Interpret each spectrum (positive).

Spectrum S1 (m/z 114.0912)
55.0177	13	C3H3O+ (C3H9N lost)
55.0541	43	C4H7+ (C2H5NO lost)
63.9274	7
67.0539	13	C5H7+ (CH5NO lost)
68.0493	8	C4H6N+ (C2H6O lost)
69.0444	13
69.0696	54	C5H9+ (CH3NO lost)
70.0289	7	C3H4NO+ (C3H8 lost)
70.0478	20
70.0647	7	C4H8N+ (C2H4O lost)
72.0804	15	C4H10N+ (C2H2O lost)
79.0540	58	C6H7+ (H2O + NH3 lost)
84.0804	6	C5H10N+ (CH2O lost)
86.0965	7	C5H12N+ (CO lost)
95.0496	6
96.0804	26	C6H10N+ (H2O lost)
97.0645	8	C6H9O+ (NH3 lost)
114.0911	100	C6H12NO+ (precursor)
Assignment: Composition C6H12NO+; not identified further. Confidence 1.00. tR 1065 s.

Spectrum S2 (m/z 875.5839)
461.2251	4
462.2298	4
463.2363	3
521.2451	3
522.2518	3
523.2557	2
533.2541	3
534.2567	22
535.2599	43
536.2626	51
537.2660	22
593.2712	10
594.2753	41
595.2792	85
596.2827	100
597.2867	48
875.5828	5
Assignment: No annotation. tR 1045 s.

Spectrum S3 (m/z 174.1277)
57.0697	12	C4H9+ (C8H7N lost)
79.0538	5	C6H7+ (C6H9N lost)
81.0697	5
91.0538	21	C7H7+ (C5H9N lost)
95.0494	4
106.0648	31	C7H8N+ (C5H8 lost)
117.0572	19	C8H7N+•
118.0649	68	C8H8N+ (C4H8 lost)
130.0650	17	C9H8N+ (C3H8 lost)
131.0725	10
132.0805	100	C9H10N+ (C3H6 lost)
142.0771	4
144.0807	37	C10H10N+ (C2H6 lost)
145.0884	28	C10H11N+•
146.0963	8	C10H12N+ (C2H4 lost)
158.0959	14	C11H12N+ (CH4 lost)
159.1042	24	C11H13N+•
174.1279	37	C12H16N+ (precursor)
Assignment: [M+H]+ of 2,2,4-Trimethyl-1,2-dihydroquinoline (C12H15N); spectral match. CC1=CC(C)(C)Nc2ccccc21. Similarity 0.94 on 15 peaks. tR 1033 s.

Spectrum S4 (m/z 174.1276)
55.0542	5
57.0697	13	C4H9+ (C8H7N lost)
91.0541	15	C7H7+ (C5H9N lost)
93.1187	4
95.0486	5
106.0649	22	C7H8N+ (C5H8 lost)
117.0572	13	C8H7N+•
118.0649	65	C8H8N+ (C4H8 lost)
130.0652	11	C9H8N+ (C3H8 lost)
131.0727	11	C9H9N+•
132.0806	100	C9H10N+ (C3H6 lost)
144.0807	32	C10H10N+ (C2H6 lost)
145.0885	26	C10H11N+•
146.0952	5
158.0801	4
158.0960	17	C11H12N+ (CH4 lost)
159.1042	25	C11H13N+•
174.1278	41	C12H16N+ (precursor)
Assignment: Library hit: 2,2,4-Trimethyl-1,2-dihydroquinoline; C12H15N; [M+H]+; CC1=CC(C)(C)Nc2ccccc21. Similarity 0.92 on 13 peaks. tR 1064 s.

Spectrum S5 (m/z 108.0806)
65.0388	11	C5H5+ (C2H5N lost)
67.0544	20	C5H7+ (C2H3N lost)
79.0544	1	C6H7+ (CH3N lost)
80.0496	1	C5H6N+ (C2H4 lost)
81.0701	1	C6H9+ (HCN lost)
91.0545	1
92.0498	3	C6H6N+ (CH4 lost)
93.0577	5	C6H7N+•
108.0812	100	C7H10N+ (precursor)
Assignment: Composition C7H10N+; not identified further. Class: Pyridines and derivatives. Confidence 1.00. tR 1036 s.

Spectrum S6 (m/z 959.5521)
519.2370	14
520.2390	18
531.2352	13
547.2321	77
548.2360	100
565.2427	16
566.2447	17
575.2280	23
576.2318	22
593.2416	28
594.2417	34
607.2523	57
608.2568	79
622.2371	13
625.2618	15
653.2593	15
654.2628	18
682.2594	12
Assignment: No confident match or formula. tR 1055 s.

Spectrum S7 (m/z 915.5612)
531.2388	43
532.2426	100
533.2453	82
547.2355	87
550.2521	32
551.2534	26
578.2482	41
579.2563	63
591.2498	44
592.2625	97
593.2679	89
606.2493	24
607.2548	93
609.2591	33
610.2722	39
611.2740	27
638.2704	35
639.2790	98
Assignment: Unknown. tR 1053 s.

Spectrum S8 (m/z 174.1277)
57.0696	15	C4H9+ (C8H7N lost)
79.0539	10	C6H7+ (C6H9N lost)
81.0698	6
91.0540	13	C7H7+ (C5H9N lost)
106.0648	26	C7H8N+ (C5H8 lost)
117.0571	22	C8H7N+•
118.0649	81	C8H8N+ (C4H8 lost)
130.0651	13	C9H8N+ (C3H8 lost)
131.0727	14	C9H9N+•
132.0807	100	C9H10N+ (C3H6 lost)
144.0807	35	C10H10N+ (C2H6 lost)
145.0885	36	C10H11N+•
146.0963	8	C10H12N+ (C2H4 lost)
158.0962	13	C11H12N+ (CH4 lost)
159.1041	35	C11H13N+•
174.1278	48	C12H16N+ (precursor)
Assignment: Level 2: 2,2,4-Trimethyl-1,2-dihydroquinoline | C12H15N | [M+H]+ | c12ccccc1C(C)=CC(C)(C)N2. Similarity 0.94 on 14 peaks. tR 1060 s.

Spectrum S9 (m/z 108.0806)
65.0383	11	C5H5+ (C2H5N lost)
67.0539	18	C5H7+ (C2H3N lost)
79.0540	1	C6H7+ (CH3N lost)
80.0491	1	C5H6N+ (C2H4 lost)
81.0700	1
92.0492	3	C6H6N+ (CH4 lost)
93.0571	5	C6H7N+•
108.0805	100	C7H10N+ (precursor)
Assignment: Composition C7H10N+; not identified further. Confidence 1.00. tR 1042 s.

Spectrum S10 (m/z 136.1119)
55.0540	3	C4H7+ (C5H7N lost)
67.0540	11	C5H7+ (C4H7N lost)
79.0541	1
91.0540	3	C7H7+ (C2H7N lost)
93.0571	1
93.0697	2	C7H9+ (C2H5N lost)
107.0728	2
109.0756	2
120.0807	4	C8H10N+ (CH4 lost)
121.0884	49	C8H11N+•
136.1120	100	C9H14N+ (precursor)
Assignment: Composition C9H14N+; not identified further. Confidence 1.00. tR 1041 s.

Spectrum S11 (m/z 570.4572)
87.0439	6	C4H7O2+
89.0594	100	C4H9O2+
90.0628	18
133.0858	44	C6H13O3+
134.0893	14
175.7848	4
177.1127	5	C8H17O4+
178.1166	4
244.2299	4
542.8213	4
Assignment: C29H64NO9+; most likely C29H60O9 as [M+NH4]+. No structure assigned. Confidence 0.94. tR 1050 s.
Structure candidates for C29H60O9 [M+NH4]+, most likely first: CCCCCCCCCCCC(C)OCCOCCOCCOCCOCCOCCOCCOCCO 0.26; CCCCCCCCCCCCCOCCOCCOCCOCCOCCOCCOCCOCCO 0.14; CCCCCCCCCCC(CC)OCCOCCOCCOCCOCCOCCOCCOCCO (in silico) 0.04; CCCCCCC(CCCCCC)OCCOCCOCCOCCOCCOCCOCCOCCO (in silico) 0.03; not listed 0.53

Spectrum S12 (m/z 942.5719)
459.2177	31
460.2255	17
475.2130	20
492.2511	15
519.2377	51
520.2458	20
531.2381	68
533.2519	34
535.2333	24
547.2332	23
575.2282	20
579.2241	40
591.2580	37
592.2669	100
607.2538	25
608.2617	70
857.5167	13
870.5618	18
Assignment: Unknown. tR 1050 s.

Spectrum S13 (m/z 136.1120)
55.0541	3	C4H7+ (C5H7N lost)
67.0540	11	C5H7+ (C4H7N lost)
79.0540	1
91.0539	3	C7H7+ (C2H7N lost)
93.0570	1
93.0691	2
107.0733	1
109.0760	1
120.0806	3	C8H10N+ (CH4 lost)
121.0885	50	C8H11N+•
136.1120	100	C9H14N+ (precursor)
Assignment: Composition C9H14N+; not identified further. Confidence 1.00. tR 1059 s.

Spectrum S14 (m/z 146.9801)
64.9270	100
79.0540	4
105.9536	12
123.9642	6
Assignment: No annotation. tR 1039 s.

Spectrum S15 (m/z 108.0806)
65.0384	12	C5H5+ (C2H5N lost)
67.0540	19	C5H7+ (C2H3N lost)
70.0212	1
79.0540	2	C6H7+ (CH3N lost)
80.0492	1	C5H6N+ (C2H4 lost)
81.0695	1	C6H9+ (HCN lost)
91.0538	1
92.0492	3	C6H6N+ (CH4 lost)
93.0571	7	C6H7N+•
108.0805	100	C7H10N+ (precursor)
Assignment: Composition C7H10N+; not identified further. Class: Pyridines and derivatives. Confidence 1.00. tR 1060 s.

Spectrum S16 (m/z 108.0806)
65.0384	14	C5H5+ (C2H5N lost)
67.0540	19	C5H7+ (C2H3N lost)
79.0540	1	C6H7+ (CH3N lost)
80.0495	1	C5H6N+ (C2H4 lost)
81.0697	1
91.0541	1
92.0492	3	C6H6N+ (CH4 lost)
93.0570	4	C6H7N+•
108.0805	100	C7H10N+ (precursor)
Assignment: Composition C7H10N+; not identified further. Confidence 1.00. tR 1063 s.

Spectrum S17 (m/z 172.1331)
55.0541	24	C4H7+ (C5H11NO2 lost)
57.0333	4	C3H5O+ (C6H13NO lost)
57.0697	5	C4H9+ (C5H9NO2 lost)
59.0490	5	C3H7O+ (C6H11NO lost)
60.0442	5	C2H6NO+ (C7H12O lost)
67.0540	100	C5H7+ (C4H11NO2 lost)
69.0696	4
71.0489	3
72.0442	3
79.0541	2
81.0696	14	C6H9+ (C3H9NO2 lost)
83.0851	3
91.0539	3
95.0853	5	C7H11+ (C2H7NO2 lost)
109.1009	17	C8H13+ (CH5NO2 lost)
Assignment: Composition C9H18NO2+; not identified further. Confidence 0.99. tR 1065 s.

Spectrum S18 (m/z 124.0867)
57.0695	2	C4H9+ (C2HN3 lost)
63.0439	3
66.0334	3	C4H4N+ (C2H6N2 lost)
71.0854	3
83.0602	20	C4H7N2+ (C2H3N lost)
100.0755	4
103.0646	2
107.0599	2	C6H7N2+ (NH3 lost)
124.0868	100	C6H10N3+ (precursor)
Assignment: Composition C6H10N3+; not identified further. Confidence 0.99. tR 1061 s.

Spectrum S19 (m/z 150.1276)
55.0436	2
67.0538	2
93.0570	3
107.0724	3
121.0884	16	C8H11N+•
122.0965	3
134.0966	2
135.1042	71	C9H13N+•
144.8401	2
150.1277	100	C10H16N+ (precursor)
Assignment: Composition C10H16N+; not identified further. Confidence 1.00. tR 1038 s.

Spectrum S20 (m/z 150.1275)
59.9918	2
67.0541	3
107.0728	3
121.0884	19	C8H11N+•
135.1042	73	C9H13N+•
150.1276	100	C10H16N+ (precursor)
Assignment: Composition C10H16N+; not identified further. Confidence 1.00. tR 1060 s.

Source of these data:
Organism: Piper
MS platform: Orbitrap ID-X
Preparation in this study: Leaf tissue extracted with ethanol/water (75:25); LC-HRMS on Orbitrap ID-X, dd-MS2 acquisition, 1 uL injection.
Extract: ethanol/water 75:25
Material: leaf
Method: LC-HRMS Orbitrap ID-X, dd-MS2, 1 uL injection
Study: Piper Plants LC-HRMS Screening
Tags: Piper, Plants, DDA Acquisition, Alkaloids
